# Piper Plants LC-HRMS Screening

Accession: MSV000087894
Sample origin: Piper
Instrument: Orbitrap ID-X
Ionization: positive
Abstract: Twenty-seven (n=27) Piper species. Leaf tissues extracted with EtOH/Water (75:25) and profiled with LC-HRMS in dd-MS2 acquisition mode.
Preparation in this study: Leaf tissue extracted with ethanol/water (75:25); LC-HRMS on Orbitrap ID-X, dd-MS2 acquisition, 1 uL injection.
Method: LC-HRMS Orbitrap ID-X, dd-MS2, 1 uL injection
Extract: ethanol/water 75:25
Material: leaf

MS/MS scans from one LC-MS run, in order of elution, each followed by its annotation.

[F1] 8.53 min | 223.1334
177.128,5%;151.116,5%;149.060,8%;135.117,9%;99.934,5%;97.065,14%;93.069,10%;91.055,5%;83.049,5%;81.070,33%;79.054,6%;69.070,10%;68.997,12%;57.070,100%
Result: The ion is C13H19O3+.
Annotated peaks: 57.070 = C4H9+ (loss of C9H10O3); 68.997 = C3HO2+ (loss of C10H18O); 69.070 = C5H9+ (loss of C8H10O3); 79.054 = C6H7+ (loss of C7H12O3); 81.070 = C6H9+ (loss of C7H10O3); 83.049 = C5H7O+ (loss of C8H12O2); 91.055 = C7H7+ (loss of C6H12O3); 93.069 = C7H9+ (loss of C6H10O3); 97.065 = C6H9O+ (loss of C7H10O2); 135.117 = C10H15+ (loss of C3H4O3); 149.060 = C9H9O2+ (loss of C4H10O); 177.128 = C12H17O+ (loss of CH2O2)

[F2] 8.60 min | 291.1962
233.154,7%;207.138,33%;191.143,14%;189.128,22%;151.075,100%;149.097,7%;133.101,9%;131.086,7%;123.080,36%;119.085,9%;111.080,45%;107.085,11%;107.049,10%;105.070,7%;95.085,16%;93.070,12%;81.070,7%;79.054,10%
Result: The ion is C18H27O3+.
Annotated peaks: 79.054 = C6H7+; 81.070 = C6H9+; 93.070 = C7H9+ (loss of C11H18O3); 95.085 = C7H11+ (loss of C11H16O3); 105.070 = C8H9+ (loss of C10H18O3); 107.049 = C7H7O+ (loss of C11H20O2); 107.085 = C8H11+ (loss of C10H16O3); 111.080 = C7H11O+ (loss of C11H16O2); 119.085 = C9H11+ (loss of C9H16O3); 123.080 = C8H11O+ (loss of C10H16O2); 131.086 = C10H11+ (loss of C8H16O3); 133.101 = C10H13+ (loss of C8H14O3); 149.097 = C10H13O+ (loss of C8H14O2); 151.075 = C9H11O2+ (loss of C9H16O); 189.128 = C13H17O+ (loss of C5H10O2); 191.143 = C13H19O+ (loss of C5H8O2); 207.138 = C13H19O2+ (loss of C5H8O)

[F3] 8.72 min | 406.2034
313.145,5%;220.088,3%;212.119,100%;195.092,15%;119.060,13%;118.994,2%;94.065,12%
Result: The ion is C26H24N5+.
Annotated peaks: 94.065 = C6H8N+; 119.060 = C7H7N2+; 195.092 = C13H11N2+; 212.119 = C13H14N3+ (loss of C13H10N2); 313.145 = C20H17N4+ (loss of C6H7N)

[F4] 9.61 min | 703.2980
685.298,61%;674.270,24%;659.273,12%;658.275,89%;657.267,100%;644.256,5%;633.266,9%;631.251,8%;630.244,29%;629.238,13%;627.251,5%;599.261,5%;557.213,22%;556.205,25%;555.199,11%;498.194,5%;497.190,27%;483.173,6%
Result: Unassigned.

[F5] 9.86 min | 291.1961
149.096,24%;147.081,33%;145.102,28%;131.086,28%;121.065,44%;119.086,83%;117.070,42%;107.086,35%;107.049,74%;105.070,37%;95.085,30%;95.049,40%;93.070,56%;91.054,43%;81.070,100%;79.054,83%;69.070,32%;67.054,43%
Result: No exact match. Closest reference: FA 18:3;O2 ([M+H-H2O]+ 293.2111), shifted by -2.0157 (-H2). 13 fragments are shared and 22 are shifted. That gives C18H27O3+. The formula is firmer than the structure.
Annotated peaks: 67.054 = C5H7+; 69.070 = C5H9+; 79.054 = C6H7+; 81.070 = C6H9+; 91.054 = C7H7+; 93.070 = C7H9+ (loss of C11H18O3); 95.049 = C6H7O+ (loss of C12H20O2); 95.085 = C7H11+ (loss of C11H16O3); 105.070 = C8H9+ (loss of C10H18O3); 107.049 = C7H7O+ (loss of C11H20O2); 107.086 = C8H11+ (loss of C10H16O3); 117.070 = C9H9+ (loss of C9H18O3); 119.086 = C9H11+ (loss of C9H16O3); 121.065 = C8H9O+ (loss of C10H18O2); 131.086 = C10H11+ (loss of C8H16O3); 145.102 = C11H13+ (loss of C7H14O3); 147.081 = C10H11O+ (loss of C8H16O2); 149.096 = C10H13O+ (loss of C8H14O2)

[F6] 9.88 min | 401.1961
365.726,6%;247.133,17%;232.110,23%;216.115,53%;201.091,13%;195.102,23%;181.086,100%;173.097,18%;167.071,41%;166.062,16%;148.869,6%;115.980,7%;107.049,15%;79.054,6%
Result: The ion is C23H29O6+.
Annotated peaks: 79.054 = C6H7+; 107.049 = C7H7O+; 166.062 = C9H10O3+•; 167.071 = C9H11O3+; 173.097 = C12H13O+; 181.086 = C10H13O3+; 195.102 = C11H15O3+; 201.091 = C13H13O2+; 216.115 = C14H16O2+•; 232.110 = C14H16O3+•; 247.133 = C15H19O3+ (loss of C8H10O3)
Chance of each structure for C23H30O7 [M+H-H2O]+: COc1cc(C2OC(c3cc(OC)c(OC)c(OC)c3)C(C)C2C)cc(OC)c1O, p=0.13; COc1cc(C2OC(c3cc(OC)c(OC)c(OC)c3)C(C)C2C)cc(O)c1OC, p=0.05; something else, p=0.82

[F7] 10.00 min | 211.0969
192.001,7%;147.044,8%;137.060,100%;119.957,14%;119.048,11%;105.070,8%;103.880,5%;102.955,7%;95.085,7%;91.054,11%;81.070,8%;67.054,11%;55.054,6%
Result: Likely formula C11H14O4 ([M+H]+, ion C11H15O4+). Class: Phenols.
Annotated peaks: 55.054 = C4H7+ (loss of C7H8O4); 67.054 = C5H7+ (loss of C6H8O4); 81.070 = C6H9+ (loss of C5H6O4); 91.054 = C7H7+ (loss of C4H8O4); 95.085 = C7H11+ (loss of C4H4O4); 105.070 = C8H9+ (loss of C3H6O4); 119.048 = C8H7O+ (loss of C3H8O3); 137.060 = C8H9O2+ (loss of C3H6O2); 147.044 = C9H7O2+ (loss of C2H8O2)
Chance of each structure for C11H14O4 [M+H]+: COC(=O)CCc1ccc(O)c(OC)c1, p=0.06; ethyl 2-(4-hydroxy-3-methoxyphenyl)acetate, CCOC(=O)Cc1ccc(O)c(OC)c1, p=0.06; something else, p=0.88

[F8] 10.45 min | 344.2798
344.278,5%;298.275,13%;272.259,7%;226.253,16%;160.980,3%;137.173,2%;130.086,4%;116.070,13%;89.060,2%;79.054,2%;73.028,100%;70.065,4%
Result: Best ion formula, uncertain: C19H38NO4+.
Annotated peaks: 73.028 = C3H5O2+; 116.070 = C5H10NO2+; 130.086 = C6H12NO2+; 226.253 = C15H32N+ (loss of C4H6O4); 272.259 = C16H34NO2+ (loss of C3H4O2); 344.278 = C19H38NO4+ (precursor)

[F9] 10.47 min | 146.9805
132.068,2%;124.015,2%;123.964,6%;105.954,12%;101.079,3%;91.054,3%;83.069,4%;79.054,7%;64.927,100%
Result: Unknown.

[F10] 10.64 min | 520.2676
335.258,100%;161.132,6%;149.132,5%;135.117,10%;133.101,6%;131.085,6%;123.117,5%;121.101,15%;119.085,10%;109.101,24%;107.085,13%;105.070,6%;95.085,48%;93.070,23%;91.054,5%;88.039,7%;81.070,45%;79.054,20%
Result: The ion is C24H43NO9P+.
Annotated peaks: 79.054 = C6H7+; 81.070 = C6H9+; 88.039 = C3H6NO2+; 91.054 = C7H7+; 93.070 = C7H9+; 95.085 = C7H11+; 105.070 = C8H9+; 107.085 = C8H11+; 109.101 = C8H13+; 119.085 = C9H11+; 121.101 = C9H13+; 123.117 = C9H15+; 131.085 = C10H11+; 133.101 = C10H13+; 135.117 = C10H15+; 149.132 = C11H17+; 161.132 = C12H17+; 335.258 = C21H35O3+ (loss of C3H8NO6P)

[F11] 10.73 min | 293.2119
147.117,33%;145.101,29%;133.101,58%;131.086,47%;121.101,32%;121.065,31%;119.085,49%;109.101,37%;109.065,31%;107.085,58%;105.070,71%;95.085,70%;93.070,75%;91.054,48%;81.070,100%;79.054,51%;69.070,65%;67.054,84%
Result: The ion is C18H29O3+. Class: Fatty Acyls.
Annotated peaks: 67.054 = C5H7+; 69.070 = C5H9+; 79.054 = C6H7+; 81.070 = C6H9+; 91.054 = C7H7+; 93.070 = C7H9+; 95.085 = C7H11+ (loss of C11H18O3); 105.070 = C8H9+ (loss of C10H20O3); 107.085 = C8H11+ (loss of C10H18O3); 109.065 = C7H9O+ (loss of C11H20O2); 109.101 = C8H13+ (loss of C10H16O3); 119.085 = C9H11+ (loss of C9H18O3); 121.065 = C8H9O+ (loss of C10H20O2); 121.101 = C9H13+ (loss of C9H16O3); 131.086 = C10H11+ (loss of C8H18O3); 133.101 = C10H13+ (loss of C8H16O3); 145.101 = C11H13+ (loss of C7H16O3); 147.117 = C11H15+ (loss of C7H14O3)

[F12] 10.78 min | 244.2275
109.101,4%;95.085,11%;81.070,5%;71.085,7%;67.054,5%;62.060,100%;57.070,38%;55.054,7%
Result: C14H29NO2, seen as [M+H]+. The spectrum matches N-lauroylethanolamine, CCCCCCCCCCCC(=O)NCCO (MSI level 2). Lipid shorthand: NAE 12:0. Branching and double-bond position are not determined by this spectrum.
Annotated peaks: 55.054 = C4H7+ (loss of C10H23NO2); 57.070 = C4H9+ (loss of C10H21NO2); 62.060 = C2H8NO+ (loss of C12H22O); 67.054 = C5H7+ (loss of C9H23NO2); 71.085 = C5H11+ (loss of C9H19NO2); 81.070 = C6H9+ (loss of C8H21NO2); 95.085 = C7H11+ (loss of C7H19NO2); 109.101 = C8H13+ (loss of C6H17NO2)

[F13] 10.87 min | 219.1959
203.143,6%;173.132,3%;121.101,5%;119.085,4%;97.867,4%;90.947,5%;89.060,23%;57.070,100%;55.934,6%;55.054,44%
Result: Likely formula C12H26O3 ([M+H]+, ion C12H27O3+).
Annotated peaks: 55.054 = C4H7+ (loss of C8H20O3); 57.070 = C4H9+ (loss of C8H18O3); 121.101 = C9H13+ (loss of C3H14O3)
Chance of each structure for C12H26O3 [M+H]+: 1-[2-(2-butoxyethoxy)ethoxy]butane, CCCCOCCOCCOCCCC, p=0.16; 2-(2-octoxyethoxy)ethanol, CCCCCCCCOCCOCCO, p=0.03; something else, p=0.81

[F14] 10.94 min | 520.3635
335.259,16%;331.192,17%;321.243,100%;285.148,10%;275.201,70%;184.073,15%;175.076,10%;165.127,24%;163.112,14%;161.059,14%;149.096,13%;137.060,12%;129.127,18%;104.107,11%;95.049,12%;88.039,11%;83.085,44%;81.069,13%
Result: Best ion formula, uncertain: C30H50NO6+.
Annotated peaks: 81.069 = C6H9+; 83.085 = C6H11+; 88.039 = C3H6NO2+; 95.049 = C6H7O+; 104.107 = C5H14NO+; 129.127 = C8H17O+; 137.060 = C8H9O2+; 149.096 = C10H13O+; 161.059 = C10H9O2+; 163.112 = C11H15O+; 165.127 = C11H17O+; 175.076 = C11H11O2+; 184.073 = C9H12O4+•; 275.201 = C18H27O2+; 285.148 = C18H21O3+; 321.243 = C20H33O3+ (loss of C10H17NO3); 335.259 = C21H35O3+ (loss of C9H15NO3)

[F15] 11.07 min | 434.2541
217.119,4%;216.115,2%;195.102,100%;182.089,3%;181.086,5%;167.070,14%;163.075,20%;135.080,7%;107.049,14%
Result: The ion is C24H36NO6+.
Annotated peaks: 107.049 = C7H7O+; 135.080 = C9H11O+; 163.075 = C10H11O2+; 167.070 = C9H11O3+; 181.086 = C10H13O3+; 195.102 = C11H15O3+

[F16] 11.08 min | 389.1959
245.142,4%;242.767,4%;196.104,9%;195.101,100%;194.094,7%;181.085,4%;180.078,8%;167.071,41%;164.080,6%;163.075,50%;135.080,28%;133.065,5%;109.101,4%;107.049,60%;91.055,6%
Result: The ion is C22H29O6+. Class: Phenols.
Annotated peaks: 91.055 = C7H7+; 107.049 = C7H7O+; 133.065 = C9H9O+; 135.080 = C9H11O+; 163.075 = C10H11O2+; 167.071 = C9H11O3+; 195.101 = C11H15O3+ (loss of C11H14O3)

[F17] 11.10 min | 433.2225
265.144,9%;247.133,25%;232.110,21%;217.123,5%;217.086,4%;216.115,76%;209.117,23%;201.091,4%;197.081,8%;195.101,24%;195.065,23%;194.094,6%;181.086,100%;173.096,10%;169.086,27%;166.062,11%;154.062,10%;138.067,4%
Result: [M+H]+, C24H32O7, c1(C2OC(c3cc(OC)c(OC)c(OC)c3)C(C)C2C)cc(OC)c(OC)c(OC)c1, 3,4-dimethyl-2,5-bis(3,4,5-trimethoxyphenyl)oxolane [level 2].
Annotated peaks: 166.062 = C9H10O3+•; 169.086 = C9H13O3+; 173.096 = C12H13O+; 181.086 = C10H13O3+; 195.065 = C10H11O4+; 195.101 = C11H15O3+; 197.081 = C10H13O4+; 201.091 = C13H13O2+; 209.117 = C12H17O3+; 216.115 = C14H16O2+•; 217.086 = C13H13O3+; 217.123 = C14H17O2+; 232.110 = C14H16O3+•; 247.133 = C15H19O3+ (loss of C9H14O4); 265.144 = C15H21O4+ (loss of C9H12O3)

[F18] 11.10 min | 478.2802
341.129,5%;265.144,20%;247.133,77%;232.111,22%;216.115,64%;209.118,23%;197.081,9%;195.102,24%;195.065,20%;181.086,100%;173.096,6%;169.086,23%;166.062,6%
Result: Likely formula C26H36O7 ([M+NH4]+, ion C26H40NO7+). Class: Furanoid lignans.
Annotated peaks: 169.086 = C9H13O3+; 173.096 = C12H13O+; 181.086 = C10H13O3+; 195.065 = C10H11O4+; 195.102 = C11H15O3+; 197.081 = C10H13O4+; 209.118 = C12H17O3+; 216.115 = C14H16O2+•; 247.133 = C15H19O3+; 265.144 = C15H21O4+
Chance of each structure for C26H36O7 [M+NH4]+: CCCOc1c(OC)cc(C2OC(c3cc(OC)c(OC)c(OC)c3)C(C)C2C)cc1OC (in silico), p=0.14; something else, p=0.86

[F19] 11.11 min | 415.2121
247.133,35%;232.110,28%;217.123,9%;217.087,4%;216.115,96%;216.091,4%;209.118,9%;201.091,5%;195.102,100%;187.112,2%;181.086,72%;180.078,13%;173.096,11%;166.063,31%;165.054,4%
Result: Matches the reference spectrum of 3,4-dimethyl-2,5-bis(3,4,5-trimethoxyphenyl)oxolane. Formula C24H32O7, ion [M+H-H2O]+, structure COc1cc(C2OC(c3cc(OC)c(OC)c(OC)c3)C(C)C2C)cc(OC)c1OC.
Annotated peaks: 165.054 = C9H9O3+; 166.063 = C9H10O3+•; 173.096 = C12H13O+; 180.078 = C10H12O3+•; 181.086 = C10H13O3+; 195.102 = C11H15O3+; 201.091 = C13H13O2+; 209.118 = C12H17O3+; 216.115 = C14H16O2+•; 217.087 = C13H13O3+ (loss of C11H18O3); 217.123 = C14H17O2+ (loss of C10H14O4); 232.110 = C14H16O3+•; 247.133 = C15H19O3+ (loss of C9H12O3)

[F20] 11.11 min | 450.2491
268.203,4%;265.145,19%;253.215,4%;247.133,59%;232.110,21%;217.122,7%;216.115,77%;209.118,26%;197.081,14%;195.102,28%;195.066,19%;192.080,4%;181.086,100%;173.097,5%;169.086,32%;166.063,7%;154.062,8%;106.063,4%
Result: C24H32O7, seen as [M+NH4]+. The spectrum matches 3,4-dimethyl-2,5-bis(3,4,5-trimethoxyphenyl)oxolane, COc1cc(C2OC(c3cc(OC)c(OC)c(OC)c3)C(C)C2C)cc(OC)c1OC (MSI level 2).
Annotated peaks: 169.086 = C9H13O3+; 181.086 = C10H13O3+; 195.066 = C10H11O4+; 195.102 = C11H15O3+; 197.081 = C10H13O4+; 209.118 = C12H17O3+; 216.115 = C14H16O2+•; 217.122 = C14H17O2+; 232.110 = C14H16O3+•; 247.133 = C15H19O3+

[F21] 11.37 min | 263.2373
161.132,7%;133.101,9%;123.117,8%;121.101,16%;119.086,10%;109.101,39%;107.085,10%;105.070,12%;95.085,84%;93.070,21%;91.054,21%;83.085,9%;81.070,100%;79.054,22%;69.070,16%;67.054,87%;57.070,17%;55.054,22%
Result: The ion is C18H31O+.
Annotated peaks: 55.054 = C4H7+; 57.070 = C4H9+; 67.054 = C5H7+ (loss of C13H24O); 69.070 = C5H9+ (loss of C13H22O); 79.054 = C6H7+ (loss of C12H24O); 81.070 = C6H9+ (loss of C12H22O); 83.085 = C6H11+ (loss of C12H20O); 91.054 = C7H7+ (loss of C11H24O); 93.070 = C7H9+ (loss of C11H22O); 95.085 = C7H11+ (loss of C11H20O); 105.070 = C8H9+ (loss of C10H22O); 107.085 = C8H11+ (loss of C10H20O); 109.101 = C8H13+ (loss of C10H18O); 119.086 = C9H11+ (loss of C9H20O); 121.101 = C9H13+ (loss of C9H18O); 123.117 = C9H15+ (loss of C9H16O); 133.101 = C10H13+ (loss of C8H18O); 161.132 = C12H17+ (loss of C6H14O)

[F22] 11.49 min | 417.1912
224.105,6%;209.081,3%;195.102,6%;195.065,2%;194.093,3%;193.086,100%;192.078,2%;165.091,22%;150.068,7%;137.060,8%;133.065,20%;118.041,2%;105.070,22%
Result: The ion is C23H29O7+.
Annotated peaks: 105.070 = C8H9+; 133.065 = C9H9O+; 137.060 = C8H9O2+; 165.091 = C10H13O2+; 193.086 = C11H13O3+; 195.102 = C11H15O3+

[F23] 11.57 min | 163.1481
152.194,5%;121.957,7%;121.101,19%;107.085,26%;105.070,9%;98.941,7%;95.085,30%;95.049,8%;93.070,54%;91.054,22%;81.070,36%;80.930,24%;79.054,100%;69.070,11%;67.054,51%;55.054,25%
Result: The ion is C12H19+.
Annotated peaks: 55.054 = C4H7+ (loss of C8H12); 67.054 = C5H7+ (loss of C7H12); 69.070 = C5H9+ (loss of C7H10); 79.054 = C6H7+ (loss of C6H12); 81.070 = C6H9+ (loss of C6H10); 91.054 = C7H7+ (loss of C5H12); 93.070 = C7H9+ (loss of C5H10); 95.085 = C7H11+ (loss of C5H8); 105.070 = C8H9+ (loss of C4H10); 107.085 = C8H11+ (loss of C4H8); 121.101 = C9H13+ (loss of C3H6)

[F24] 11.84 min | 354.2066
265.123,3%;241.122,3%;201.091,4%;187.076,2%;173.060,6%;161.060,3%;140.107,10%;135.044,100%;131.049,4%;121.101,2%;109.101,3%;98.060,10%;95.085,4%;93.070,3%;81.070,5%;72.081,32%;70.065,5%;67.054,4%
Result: The ion is C22H28NO3+. Class: Benzodioxoles.
Annotated peaks: 67.054 = C5H7+; 70.065 = C4H8N+; 72.081 = C4H10N+; 81.070 = C6H9+; 95.085 = C7H11+; 98.060 = C5H8NO+; 131.049 = C9H7O+; 135.044 = C8H7O2+; 140.107 = C8H14NO+; 173.060 = C11H9O2+ (loss of C11H19NO)

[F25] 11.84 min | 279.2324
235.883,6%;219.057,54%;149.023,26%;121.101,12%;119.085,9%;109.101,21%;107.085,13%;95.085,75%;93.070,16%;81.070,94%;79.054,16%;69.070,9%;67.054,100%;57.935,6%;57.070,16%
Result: The ion is C18H31O2+.
Annotated peaks: 57.070 = C4H9+; 67.054 = C5H7+; 69.070 = C5H9+; 79.054 = C6H7+; 81.070 = C6H9+ (loss of C12H22O2); 93.070 = C7H9+ (loss of C11H22O2); 95.085 = C7H11+ (loss of C11H20O2); 107.085 = C8H11+ (loss of C10H20O2); 109.101 = C8H13+ (loss of C10H18O2); 119.085 = C9H11+ (loss of C9H20O2); 121.101 = C9H13+ (loss of C9H18O2)

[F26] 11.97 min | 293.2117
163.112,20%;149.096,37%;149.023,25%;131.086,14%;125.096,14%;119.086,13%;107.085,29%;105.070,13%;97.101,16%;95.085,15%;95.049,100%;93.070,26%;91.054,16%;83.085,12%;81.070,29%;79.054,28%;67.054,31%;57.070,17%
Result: Level 4: C18H29O3+.
Annotated peaks: 57.070 = C4H9+; 67.054 = C5H7+; 79.054 = C6H7+; 81.070 = C6H9+; 83.085 = C6H11+; 91.054 = C7H7+; 93.070 = C7H9+; 95.049 = C6H7O+ (loss of C12H22O2); 95.085 = C7H11+ (loss of C11H18O3); 97.101 = C7H13+ (loss of C11H16O3); 105.070 = C8H9+ (loss of C10H20O3); 107.085 = C8H11+ (loss of C10H18O3); 119.086 = C9H11+ (loss of C9H18O3); 125.096 = C8H13O+ (loss of C10H16O2); 131.086 = C10H11+ (loss of C8H18O3); 149.096 = C10H13O+ (loss of C8H16O2); 163.112 = C11H15O+ (loss of C7H14O2)

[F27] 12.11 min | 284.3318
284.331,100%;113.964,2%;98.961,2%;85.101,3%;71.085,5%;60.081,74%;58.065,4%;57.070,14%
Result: Likely formula C19H42N ([M]+, ion C19H42N+).
Annotated peaks: 57.070 = C4H9+; 58.065 = C3H8N+; 60.081 = C3H10N+; 71.085 = C5H11+; 284.331 = C19H42N+ (precursor)
Chance of each structure for C19H42N [M]+: cetrimonium, CCCCCCCCCCCCCCCC[N+](C)(C)C, p=0.18; something else, p=0.82

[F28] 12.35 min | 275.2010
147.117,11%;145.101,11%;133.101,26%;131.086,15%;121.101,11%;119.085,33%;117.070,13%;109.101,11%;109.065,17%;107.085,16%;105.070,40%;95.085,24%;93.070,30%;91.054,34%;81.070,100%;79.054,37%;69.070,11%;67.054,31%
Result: The ion is C18H27O2+.
Annotated peaks: 67.054 = C5H7+; 69.070 = C5H9+; 79.054 = C6H7+ (loss of C12H20O2); 81.070 = C6H9+ (loss of C12H18O2); 91.054 = C7H7+ (loss of C11H20O2); 93.070 = C7H9+ (loss of C11H18O2); 95.085 = C7H11+ (loss of C11H16O2); 105.070 = C8H9+ (loss of C10H18O2); 107.085 = C8H11+ (loss of C10H16O2); 109.065 = C7H9O+ (loss of C11H18O); 109.101 = C8H13+ (loss of C10H14O2); 117.070 = C9H9+ (loss of C9H18O2); 119.085 = C9H11+ (loss of C9H16O2); 121.101 = C9H13+ (loss of C9H14O2); 131.086 = C10H11+ (loss of C8H16O2); 133.101 = C10H13+ (loss of C8H14O2); 145.101 = C11H13+ (loss of C7H14O2); 147.117 = C11H15+ (loss of C7H12O2)

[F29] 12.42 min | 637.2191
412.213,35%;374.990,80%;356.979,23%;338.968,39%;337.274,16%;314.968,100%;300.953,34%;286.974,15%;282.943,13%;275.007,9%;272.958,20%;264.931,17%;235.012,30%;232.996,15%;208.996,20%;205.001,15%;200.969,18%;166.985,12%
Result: No confident match or formula.
